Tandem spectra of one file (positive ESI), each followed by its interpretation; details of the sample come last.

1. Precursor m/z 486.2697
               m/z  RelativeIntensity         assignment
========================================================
          486.2688               1000        precursor
          306.2057                767       C18H28NO3+
          468.2583                528 C24H38NO8+ (loss of H2O)
          324.2163                105       C18H30NO4+
          288.1956                 41       C18H26NO2+
Call: Ion formula probably C24H40NO9+. It comes off at 1.9 min.

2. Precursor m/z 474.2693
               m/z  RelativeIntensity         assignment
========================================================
          474.2691               1000        precursor
          132.1018                706        C6H14NO2+
          456.2582                660 C23H38NO8+ (loss of H2O)
          294.2061                218       C17H28NO3+
           86.0968                207          C5H12N+
          276.1954                 78       C17H26NO2+
          312.2174                 45       C17H30NO4+
          180.0872                 30        C6H14NO5+
Call: Ion formula probably C23H40NO9+. This ion alone may not settle the call. It comes off at 1.9 min.

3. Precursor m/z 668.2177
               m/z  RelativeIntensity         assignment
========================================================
          325.0701               1000        C18H13O6+
          427.1012                476        C22H19O9+
          607.1639                438 C28H31O15+ (loss of C2H7NO)
          409.0895                256
          349.0698                234        C20H13O6+
          445.1111                215       C22H21O10+
          295.0603                143        C17H11O5+
          335.3812                122
          391.0810                106
          379.0817                105
          325.0340                 77         C17H9O7+
           82.9280                 61
          325.1092                 53
Call: Composition C30H38NO16+; not identified further. It comes off at 2.0 min.

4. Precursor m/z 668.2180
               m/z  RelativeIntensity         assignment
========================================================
          325.0699               1000        C18H13O6+
          427.1018                493        C22H19O9+
          607.1642                369 C28H31O15+ (loss of C2H7NO)
          409.0907                217
          445.1121                212       C22H21O10+
          349.0703                182        C20H13O6+
          295.0594                148        C17H11O5+
          391.0800                 88
          379.0806                 88
          283.0589                 63        C16H11O5+
          487.1231                 40       C24H23O11+
Call: Composition C30H38NO16+; not identified further. It comes off at 3.7 min.

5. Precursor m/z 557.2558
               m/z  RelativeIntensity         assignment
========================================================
          557.2556               1000        precursor
          377.1927                409      C19H30NaO6+
          203.0519                325       C6H12NaO6+
          137.0594                213          C8H9O2+
          161.0594                129         C10H9O2+
          138.0626                 88
          162.0629                 86
          163.0748                 81        C10H11O2+
          175.0748                 76        C11H11O2+
          179.0695                 76        C10H11O3+
          131.0490                 75           C9H7O+
          312.1297                 72
          164.0782                 71
          187.0744                 69
Call: C25H42NaO12+; most likely C25H42O12 as [M+Na]+. No structure assigned. It comes off at 3.8 min.
Ranked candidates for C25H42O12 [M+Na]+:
0.36 CC1=C(C=CC(C)OC2OC(CO)C(O)C(O)C2O)C(C)(C)CC(OC2OC(CO)C(O)C(O)C2O)C1
0.64 other

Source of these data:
Sample origin: Celtis occidentalis
MS platform: Orbitrap Fusion
Study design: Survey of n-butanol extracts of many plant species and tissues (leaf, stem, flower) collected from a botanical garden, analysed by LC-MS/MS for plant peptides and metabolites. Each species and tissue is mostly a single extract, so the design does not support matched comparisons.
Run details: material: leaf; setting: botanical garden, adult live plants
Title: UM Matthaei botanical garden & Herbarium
